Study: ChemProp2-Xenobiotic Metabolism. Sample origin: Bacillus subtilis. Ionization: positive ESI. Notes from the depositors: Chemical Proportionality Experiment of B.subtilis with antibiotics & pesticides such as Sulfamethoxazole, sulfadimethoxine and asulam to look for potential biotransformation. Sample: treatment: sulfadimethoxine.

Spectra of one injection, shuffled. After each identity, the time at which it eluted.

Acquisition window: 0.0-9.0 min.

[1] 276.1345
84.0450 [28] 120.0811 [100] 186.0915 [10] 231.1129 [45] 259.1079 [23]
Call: Ion formula C14H18N3O3+; adduct and structure open. Likely class: Carboxylic acids and derivatives. Estimated probability 1.00. RT = 1.0 min.
Peak formulas, by exact mass: 84.0450 C4H6NO+; 120.0811 C8H10N+; 186.0915 C12H12NO+ loss of C2H6N2O2; 231.1129 C13H15N2O2+ loss of CH3NO; 259.1079 C14H15N2O3+ loss of NH3
Possible structures for C14H17N3O3 [M+H]+ (probability): Cyclo(S-Phe-S-Gln), NC(=O)CCC1NC(=O)C(Cc2ccccc2)NC1=O (0.30); other (0.70)

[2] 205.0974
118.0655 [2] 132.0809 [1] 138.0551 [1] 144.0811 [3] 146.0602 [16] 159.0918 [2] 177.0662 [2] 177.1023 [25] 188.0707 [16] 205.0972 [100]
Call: Ion formula C11H13N2O2+; adduct and structure open. Estimated probability 1.00. RT = 1.0 min.
Peak formulas, by exact mass: 118.0655 C8H8N+ loss of C3H5NO2; 132.0809 C9H10N+ loss of C2H3NO2; 138.0551 C7H8NO2+ loss of C4H5N; 144.0811 C10H10N+ loss of CH3NO2; 146.0602 C9H8NO+ loss of C2H5NO; 159.0918 C10H11N2+ loss of CH2O2; 177.0662 C9H9N2O2+ loss of C2H4; 177.1023 C10H13N2O+ loss of CO; 188.0707 C11H10NO2+ loss of NH3; 205.0972 C11H13N2O2+ (precursor)

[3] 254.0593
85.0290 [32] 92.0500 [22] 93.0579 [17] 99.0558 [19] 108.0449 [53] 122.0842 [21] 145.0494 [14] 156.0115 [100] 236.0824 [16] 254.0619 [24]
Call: Formula only (level 4): C10H11N3O3S, [M+H]+. RT = 1.2 min.
Peak formulas, by exact mass: 85.0290 C4H5O2+; 92.0500 C6H6N+; 93.0579 C6H7N+•; 99.0558 C4H7N2O+; 108.0449 C6H6NO+; 122.0842 C7H10N2+•; 156.0115 C6H6NO2S+ loss of C4H6N2O; 254.0619 C10H12N3O3S+ (precursor)

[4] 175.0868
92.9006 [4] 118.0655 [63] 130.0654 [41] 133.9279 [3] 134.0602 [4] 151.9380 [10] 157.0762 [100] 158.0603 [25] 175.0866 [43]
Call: C10H11N2O+; most likely C10H10N2O as [M+H]+. No structure assigned. Estimated probability 1.00. RT = 0.9 min.
Peak formulas, by exact mass: 118.0655 C8H8N+ loss of C2H3NO; 130.0654 C9H8N+ loss of CH3NO; 134.0602 C8H8NO+ loss of C2H3N; 157.0762 C10H9N2+ loss of H2O; 158.0603 C10H8NO+ loss of NH3; 175.0866 C10H11N2O+ (precursor)
Possible structures for C10H10N2O [M+H]+ (probability): 2-amino-1-(1H-indol-3-yl)ethanone, NCC(=O)c1c[nH]c2ccccc12 (0.33); other (0.67)

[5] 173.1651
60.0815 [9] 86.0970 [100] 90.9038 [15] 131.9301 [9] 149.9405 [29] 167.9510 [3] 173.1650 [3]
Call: C9H21N2O+; most likely C9H20N2O as [M+H]+. No structure assigned. Likely class: Carboxylic acids and derivatives. Estimated probability 0.97. RT = 1.2 min.
Peak formulas, by exact mass: 60.0815 C3H10N+; 86.0970 C5H12N+ loss of C4H9NO; 173.1650 C9H21N2O+ (precursor)

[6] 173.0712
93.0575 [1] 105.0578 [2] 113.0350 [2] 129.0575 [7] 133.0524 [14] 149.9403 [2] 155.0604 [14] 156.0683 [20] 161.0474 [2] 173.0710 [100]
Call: C10H9N2O+; most likely C10H8N2O as [M+H]+. No structure assigned. Estimated probability 0.86. RT = 1.0 min.
Peak formulas, by exact mass: 129.0575 C9H7N+•; 133.0524 C8H7NO+•; 155.0604 C10H7N2+ loss of H2O; 156.0683 C10H8N2+•; 173.0710 C10H9N2O+ (precursor)
Possible structures for C10H8N2O [M+H]+ (probability): 4-quinolylaldoxime, ON=Cc1ccnc2ccccc12 (0.18); 1-oxido-2-phenylpyrazin-1-ium, [O-][n+]1ccncc1-c1ccccc1 (0.18); 1-oxido-3-phenylpyrazin-1-ium, [O-][n+]1ccnc(-c2ccccc2)c1 (0.03); other (0.61)

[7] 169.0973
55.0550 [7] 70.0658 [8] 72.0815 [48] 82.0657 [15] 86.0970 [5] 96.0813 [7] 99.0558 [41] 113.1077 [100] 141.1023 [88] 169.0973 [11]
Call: Ion formula C8H13N2O2+; adduct and structure open. Estimated probability 1.00. RT = 0.9 min.
Peak formulas, by exact mass: 55.0550 C4H7+; 70.0658 C4H8N+ loss of C4H5NO2; 72.0815 C4H10N+ loss of C4H3NO2; 82.0657 C5H8N+ loss of C3H5NO2; 86.0970 C5H12N+ loss of C3HNO2; 96.0813 C6H10N+ loss of C2H3NO2; 99.0558 C4H7N2O+ loss of C4H6O; 113.1077 C6H13N2+ loss of C2O2; 141.1023 C7H13N2O+ loss of CO; 169.0973 C8H13N2O2+ (precursor)
Possible structures for C8H12N2O2 [M+H]+ (probability): Cyclo-(dehydroAla-l-Val), C=C1NC(=O)C(C(C)C)NC1=O (0.35); 3-(2-methylpropylidene)piperazine-2,5-dione, CC(C)C=C1NC(=O)CNC1=O (0.05); Cyclo(-Ala-Pro), CC1N=C(O)C2CCCN2C1=O (0.03); other (0.57)

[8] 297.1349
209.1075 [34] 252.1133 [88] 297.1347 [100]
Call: Ion formula probably C16H17N4O2+. Estimated probability 0.67. RT = 1.7 min.
Peak formulas, by exact mass: 209.1075 C14H13N2+ loss of C2H4N2O2; 252.1133 C15H14N3O+ loss of CH3NO; 297.1347 C16H17N4O2+ (precursor)

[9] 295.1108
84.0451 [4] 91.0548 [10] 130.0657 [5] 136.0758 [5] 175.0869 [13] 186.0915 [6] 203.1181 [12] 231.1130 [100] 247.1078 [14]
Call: C14H19N2O3S+; most likely C14H18N2O3S as [M+H]+. No structure assigned. Likely class: Carboxylic acids and derivatives. Estimated probability 0.95. RT = 1.2 min.
Peak formulas, by exact mass: 91.0548 C7H7+; 130.0657 C9H8N+; 136.0758 C8H10NO+; 175.0869 C10H11N2O+; 186.0915 C12H12NO+; 203.1181 C12H15N2O+ loss of C2H4O2S; 231.1130 C13H15N2O2+ loss of CH4OS; 247.1078 C13H15N2O3+ loss of CH4S

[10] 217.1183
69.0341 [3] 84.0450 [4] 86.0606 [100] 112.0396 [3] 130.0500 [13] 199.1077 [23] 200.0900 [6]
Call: C9H17N2O4+; most likely C9H16N2O4 as [M+H]+. No structure assigned. Likely class: Carboxylic acids and derivatives. Estimated probability 0.88. RT = 1.4 min.
Peak formulas, by exact mass: 86.0606 C4H8NO+; 130.0500 C5H8NO3+ loss of C4H9NO; 199.1077 C9H15N2O3+ loss of H2O

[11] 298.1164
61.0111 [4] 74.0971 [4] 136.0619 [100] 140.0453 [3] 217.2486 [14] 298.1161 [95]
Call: Ion formula C14H17N3NaO3+; adduct and structure open. Likely class: Carboxylic acids and derivatives. Another ion of the same compound would help confirm this. Estimated probability 0.98. RT = 0.9 min.
Peak formulas, by exact mass: 74.0971 C4H12N+; 298.1161 C14H17N3NaO3+ (precursor)

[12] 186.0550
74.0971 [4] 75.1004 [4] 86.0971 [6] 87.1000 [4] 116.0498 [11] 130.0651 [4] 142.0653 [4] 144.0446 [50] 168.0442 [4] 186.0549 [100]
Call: Ion formula C11H8NO2+; adduct and structure open. Estimated probability 1.00. RT = 1.7 min.
Peak formulas, by exact mass: 116.0498 C8H6N+ loss of C3H2O2; 130.0651 C9H8N+ loss of C2O2; 142.0653 C10H8N+ loss of CO2; 144.0446 C9H6NO+ loss of C2H2O; 168.0442 C11H6NO+ loss of H2O; 186.0549 C11H8NO2+ (precursor)

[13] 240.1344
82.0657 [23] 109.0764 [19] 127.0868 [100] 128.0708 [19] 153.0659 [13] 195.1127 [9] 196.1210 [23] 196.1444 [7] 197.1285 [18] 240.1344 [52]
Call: Ion formula probably C11H18N3O3+. Estimated probability 0.64. RT = 1.4 min.
Peak formulas, by exact mass: 82.0657 C5H8N+; 109.0764 C6H9N2+; 127.0868 C6H11N2O+; 128.0708 C6H10NO2+; 153.0659 C7H9N2O2+ loss of C4H9NO; 195.1127 C10H15N2O2+ loss of CH3NO; 196.1210 C10H16N2O2+•; 196.1444 C10H18N3O+ loss of CO2; 197.1285 C10H17N2O2+ loss of HNCO; 240.1344 C11H18N3O3+ (precursor)

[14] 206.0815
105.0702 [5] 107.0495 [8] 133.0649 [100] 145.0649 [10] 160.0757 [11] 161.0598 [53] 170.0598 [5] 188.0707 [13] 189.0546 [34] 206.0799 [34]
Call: Ion formula C11H12NO3+; adduct and structure open. Estimated probability 1.00. RT = 1.2 min.
Peak formulas, by exact mass: 105.0702 C8H9+; 107.0495 C7H7O+ loss of C4H5NO2; 133.0649 C9H9O+ loss of C2H3NO2; 145.0649 C10H9O+ loss of CH3NO2; 160.0757 C10H10NO+ loss of CH2O2; 161.0598 C10H9O2+ loss of CH3NO; 170.0598 C11H8NO+ loss of 2 H2O; 188.0707 C11H10NO2+ loss of H2O; 189.0546 C11H9O3+ loss of NH3; 206.0799 C11H12NO3+ (precursor)

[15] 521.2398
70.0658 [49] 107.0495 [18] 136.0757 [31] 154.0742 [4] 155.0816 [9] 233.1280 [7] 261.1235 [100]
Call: Ion formula C28H33N4O6+; adduct and structure open. Estimated probability 1.00. RT = 1.0 min.
Peak formulas, by exact mass: 70.0658 C4H8N+; 107.0495 C7H7O+; 136.0757 C8H10NO+; 155.0816 C7H11N2O2+; 233.1280 C13H17N2O2+; 261.1235 C14H17N2O3+

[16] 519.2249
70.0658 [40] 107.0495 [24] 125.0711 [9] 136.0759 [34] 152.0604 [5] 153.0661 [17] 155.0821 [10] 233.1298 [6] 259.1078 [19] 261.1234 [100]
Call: C28H31N4O6+; most likely C28H30N4O6 as [M+H]+. No structure assigned. Likely class: Carboxylic acids and derivatives. Estimated probability 0.92. RT = 1.0 min.
Peak formulas, by exact mass: 70.0658 C4H8N+; 107.0495 C7H7O+; 125.0711 C6H9N2O+; 136.0759 C8H10NO+; 153.0661 C7H9N2O2+; 155.0821 C7H11N2O2+; 233.1298 C13H17N2O2+; 259.1078 C14H15N2O3+; 261.1234 C14H17N2O3+

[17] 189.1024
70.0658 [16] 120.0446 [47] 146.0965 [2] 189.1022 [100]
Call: C11H13N2O+; most likely C11H12N2O as [M+H]+. No structure assigned. Estimated probability 0.93. RT = 1.7 min.
Peak formulas, by exact mass: 70.0658 C4H8N+; 120.0446 C7H6NO+ loss of C4H7N; 146.0965 C10H12N+ loss of HNCO; 189.1022 C11H13N2O+ (precursor)
Possible structures for C11H12N2O [M+H]+ (probability): 1,2,3,9-tetrahydropyrrolo[2,1-b]quinazolin-9-ol, OC1c2ccccc2N=C2CCCN21 (0.49); 2-propan-2-yl-3H-quinazolin-4-one, CC(C)c1nc2ccccc2c(=O)[nH]1 (0.06); other (0.45)

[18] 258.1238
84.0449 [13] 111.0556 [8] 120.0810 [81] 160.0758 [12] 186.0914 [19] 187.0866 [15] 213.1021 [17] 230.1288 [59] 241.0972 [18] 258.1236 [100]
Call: Ion formula C14H16N3O2+; adduct and structure open. Likely class: Carboxylic acids and derivatives. Estimated probability 0.99. RT = 1.3 min.
Peak formulas, by exact mass: 84.0449 C4H6NO+; 111.0556 C5H7N2O+; 120.0810 C8H10N+; 160.0758 C10H10NO+ loss of C4H6N2O; 186.0914 C12H12NO+ loss of C2H4N2O; 187.0866 C11H11N2O+ loss of C3H5NO; 213.1021 C13H13N2O+ loss of CH3NO; 230.1288 C13H16N3O+ loss of CO; 241.0972 C14H13N2O2+ loss of NH3; 258.1236 C14H16N3O2+ (precursor)

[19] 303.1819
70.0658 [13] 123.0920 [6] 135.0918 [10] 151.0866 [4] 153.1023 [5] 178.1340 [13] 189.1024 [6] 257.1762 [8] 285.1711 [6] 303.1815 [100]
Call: Ion formula C16H23N4O2+; adduct and structure open. Estimated probability 0.99. RT = 1.6 min.
Peak formulas, by exact mass: 70.0658 C4H8N+; 123.0920 C7H11N2+; 135.0918 C8H11N2+; 151.0866 C8H11N2O+; 153.1023 C8H13N2O+; 178.1340 C10H16N3+; 189.1024 C11H13N2O+; 257.1762 C15H21N4+ loss of CH2O2; 285.1711 C16H21N4O+ loss of H2O; 303.1815 C16H23N4O2+ (precursor)

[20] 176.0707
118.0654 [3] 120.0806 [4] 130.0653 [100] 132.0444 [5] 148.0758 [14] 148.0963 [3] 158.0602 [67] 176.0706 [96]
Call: C10H10NO2+; most likely C10H9NO2 as [M+H]+. No structure assigned. Estimated probability 0.95. RT = 1.2 min.
Peak formulas, by exact mass: 130.0653 C9H8N+ loss of CH2O2; 132.0444 C8H6NO+ loss of C2H4O; 148.0758 C9H10NO+ loss of CO; 158.0602 C10H8NO+ loss of H2O; 176.0706 C10H10NO2+ (precursor)

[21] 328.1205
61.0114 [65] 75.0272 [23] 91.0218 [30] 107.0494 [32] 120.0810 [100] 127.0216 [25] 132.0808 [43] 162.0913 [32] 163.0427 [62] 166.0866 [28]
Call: C15H22NO5S+; most likely C15H21NO5S as [M+H]+. No structure assigned. Likely class: Carboxylic acids and derivatives. Estimated probability 0.93. RT = 1.3 min.
Peak formulas, by exact mass: 61.0114 C2H5S+; 75.0272 C3H7S+; 91.0218 C3H7OS+; 107.0494 C7H7O+; 120.0810 C8H10N+; 127.0216 C6H7OS+; 132.0808 C9H10N+; 162.0913 C10H12NO+; 163.0427 C6H11O3S+; 166.0866 C9H12NO2+

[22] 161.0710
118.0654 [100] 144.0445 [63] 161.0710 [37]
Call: C9H9N2O+; most likely C9H8N2O as [M+H]+. No structure assigned. Likely class: Indoles and derivatives. Estimated probability 1.00. RT = 1.5 min.
Peak formulas, by exact mass: 118.0654 C8H8N+ loss of HNCO; 144.0445 C9H6NO+ loss of NH3; 161.0710 C9H9N2O+ (precursor)
Possible structures for C9H8N2O [M+H]+ (probability): 1H-indole-3-carboxamide, NC(=O)c1c[nH]c2ccccc12 (0.19); other (0.81)

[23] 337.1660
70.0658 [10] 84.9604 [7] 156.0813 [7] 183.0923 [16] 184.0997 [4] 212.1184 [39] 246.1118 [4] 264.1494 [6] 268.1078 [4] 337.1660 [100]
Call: C19H21N4O2+; most likely C19H20N4O2 as [M+H]+. No structure assigned. Likely class: Carboxylic acids and derivatives. Estimated probability 0.92. RT = 1.5 min.
Peak formulas, by exact mass: 70.0658 C4H8N+; 156.0813 C11H10N+; 183.0923 C12H11N2+; 184.0997 C12H12N2+•; 212.1184 C13H14N3+; 264.1494 C17H18N3+ loss of C2H3NO2; 268.1078 C15H14N3O2+ loss of C4H7N; 337.1660 C19H21N4O2+ (precursor)
Possible structures for C19H20N4O2 [M+H]+ (probability): O=C1C2Cc3[nH]cnc3C(Cc3ccccc3)N2C(=O)C2CCCN12 (in silico) (0.11); O=C1NC(Cc2ncn3c2CCc2ccccc2-3)C(=O)N2CCCC12 (in silico) (0.04); other (0.85)

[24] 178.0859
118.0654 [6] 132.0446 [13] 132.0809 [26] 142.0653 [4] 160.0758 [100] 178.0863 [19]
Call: C10H12NO2+; most likely C10H11NO2 as [M+H]+. No structure assigned. Estimated probability 0.90. RT = 1.6 min.
Peak formulas, by exact mass: 118.0654 C8H8N+ loss of C2H4O2; 132.0446 C8H6NO+ loss of C2H6O; 132.0809 C9H10N+ loss of CH2O2; 142.0653 C10H8N+ loss of 2 H2O; 160.0758 C10H10NO+ loss of H2O; 178.0863 C10H12NO2+ (precursor)
Possible structures for C10H11NO2 [M+H]+ (probability): 3-(2-hydroxyethyl)-1,3-dihydroindol-2-one, O=C1Nc2ccccc2C1CCO (0.09); 3-hydroxy-1,3,4,5-tetrahydro-1-benzazepin-2-one, O=C1Nc2ccccc2CCC1O (0.08); 3a-Hydroxyfuroindoline, OC12CCOC1Nc1ccccc12 (0.04); CC1c2ccccc2NC(=O)C1O (in silico) (0.03); other (0.76)

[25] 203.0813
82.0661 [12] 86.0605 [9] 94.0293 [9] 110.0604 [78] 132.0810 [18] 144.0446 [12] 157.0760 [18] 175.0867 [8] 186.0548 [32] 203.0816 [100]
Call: Ion formula C11H11N2O2+; adduct and structure open. Estimated probability 1.00. RT = 1.7 min.
Peak formulas, by exact mass: 82.0661 C5H8N+; 94.0293 C5H4NO+; 110.0604 C6H8NO+ loss of C5H3NO; 132.0810 C9H10N+ loss of C2HNO2; 144.0446 C9H6NO+ loss of C2H5NO; 157.0760 C10H9N2+ loss of CH2O2; 175.0867 C10H11N2O+ loss of CO; 186.0548 C11H8NO2+ loss of NH3; 203.0816 C11H11N2O2+ (precursor)

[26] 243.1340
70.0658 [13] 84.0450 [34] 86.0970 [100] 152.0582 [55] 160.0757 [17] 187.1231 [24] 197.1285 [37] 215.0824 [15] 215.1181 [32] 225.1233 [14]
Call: C11H19N2O4+; most likely C11H18N2O4 as [M+H]+. No structure assigned. Estimated probability 0.96. RT = 1.2 min.
Peak formulas, by exact mass: 70.0658 C4H8N+; 84.0450 C4H6NO+; 86.0970 C5H12N+; 152.0582 C7H8N2O2+•; 160.0757 C10H10NO+ loss of CH9NO3; 197.1285 C10H17N2O2+ loss of CH2O2; 225.1233 C11H17N2O3+ loss of H2O
Possible structures for C11H18N2O4 [M+H]+ (probability): CC(C)CC1NC(=O)C(CCC(=O)O)NC1=O (0.16); other (0.84)

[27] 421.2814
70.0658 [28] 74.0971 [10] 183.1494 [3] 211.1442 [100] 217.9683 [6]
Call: Ion formula C22H37N4O4+; adduct and structure open. Estimated probability 1.00. RT = 1.6 min.
Peak formulas, by exact mass: 70.0658 C4H8N+; 74.0971 C4H12N+; 211.1442 C11H19N2O2+

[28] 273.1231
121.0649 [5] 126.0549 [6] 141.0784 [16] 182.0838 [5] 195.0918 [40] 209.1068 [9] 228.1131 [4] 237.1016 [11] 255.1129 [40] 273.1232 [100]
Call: Ion formula probably C15H17N2O3+. Estimated probability 0.61. RT = 1.4 min.
Peak formulas, by exact mass: 121.0649 C8H9O+; 126.0549 C6H8NO2+; 182.0838 C12H10N2+•; 195.0918 C13H11N2+ loss of C2H6O3; 209.1068 C14H13N2+ loss of CH2O2 + H2O; 255.1129 C15H15N2O2+ loss of H2O; 273.1232 C15H17N2O3+ (precursor)
Possible structures for C15H16N2O3 [M+H]+ (probability): 4-(9H-Pyrido[3,4-b]indol-1-yl)-1,2,4-butanetriol, OCC(O)CC(O)c1nccc2c1[nH]c1ccccc12 (0.41); other (0.59)

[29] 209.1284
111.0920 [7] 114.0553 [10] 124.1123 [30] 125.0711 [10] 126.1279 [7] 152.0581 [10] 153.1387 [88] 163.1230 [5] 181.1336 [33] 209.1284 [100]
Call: Ion formula C11H17N2O2+; adduct and structure open. Estimated probability 0.94. RT = 1.1 min.
Peak formulas, by exact mass: 111.0920 C6H11N2+ loss of C5H6O2; 114.0553 C5H8NO2+ loss of C6H9N; 124.1123 C8H14N+ loss of C3H3NO2; 125.0711 C6H9N2O+ loss of C5H8O; 126.1279 C8H16N+ loss of C3HNO2; 152.0581 C7H8N2O2+•; 153.1387 C9H17N2+ loss of C2O2; 163.1230 C10H15N2+ loss of CH2O2; 181.1336 C10H17N2O+ loss of CO; 209.1284 C11H17N2O2+ (precursor)

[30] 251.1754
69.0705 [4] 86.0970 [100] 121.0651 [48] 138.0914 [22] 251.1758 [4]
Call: C14H23N2O2+; most likely C14H22N2O2 as [M+H]+. No structure assigned. Likely class: Carboxylic acids and derivatives. Estimated probability 1.00. RT = 1.4 min.
Peak formulas, by exact mass: 86.0970 C5H12N+; 121.0651 C8H9O+; 138.0914 C8H12NO+; 251.1758 C14H23N2O2+ (precursor)

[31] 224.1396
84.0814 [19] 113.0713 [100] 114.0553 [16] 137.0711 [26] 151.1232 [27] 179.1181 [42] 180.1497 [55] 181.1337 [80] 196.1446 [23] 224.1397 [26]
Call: Ion formula C11H18N3O2+; adduct and structure open. Estimated probability 0.93. RT = 1.7 min.
Peak formulas, by exact mass: 84.0814 C5H10N+; 113.0713 C5H9N2O+; 114.0553 C5H8NO2+; 137.0711 C7H9N2O+ loss of C4H9NO; 151.1232 C9H15N2+ loss of C2H3NO2; 179.1181 C10H15N2O+ loss of CH3NO; 180.1497 C10H18N3+ loss of CO2; 181.1337 C10H17N2O+ loss of HNCO; 196.1446 C10H18N3O+ loss of CO; 224.1397 C11H18N3O2+ (precursor)

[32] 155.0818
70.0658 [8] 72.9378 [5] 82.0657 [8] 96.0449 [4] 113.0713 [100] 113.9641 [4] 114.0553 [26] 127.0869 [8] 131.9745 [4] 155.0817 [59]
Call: Ion formula C7H11N2O2+; adduct and structure open. Estimated probability 1.00. RT = 1.0 min.
Peak formulas, by exact mass: 70.0658 C4H8N+ loss of C3H3NO2; 82.0657 C5H8N+ loss of C2H3NO2; 113.0713 C5H9N2O+ loss of C2H2O; 114.0553 C5H8NO2+ loss of C2H3N; 127.0869 C6H11N2O+ loss of CO; 155.0817 C7H11N2O2+ (precursor)

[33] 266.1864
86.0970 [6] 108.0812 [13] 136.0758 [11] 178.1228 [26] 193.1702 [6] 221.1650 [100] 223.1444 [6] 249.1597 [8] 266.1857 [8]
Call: Ion formula probably C14H24N3O2+. Estimated probability 0.82. RT = 1.4 min.
Peak formulas, by exact mass: 86.0970 C5H12N+; 108.0812 C7H10N+; 136.0758 C8H10NO+; 178.1228 C11H16NO+ loss of C3H8N2O; 193.1702 C12H21N2+ loss of C2H3NO2; 221.1650 C13H21N2O+ loss of CH3NO; 223.1444 C12H19N2O2+ loss of C2H5N; 249.1597 C14H21N2O2+ loss of NH3; 266.1857 C14H24N3O2+ (precursor)
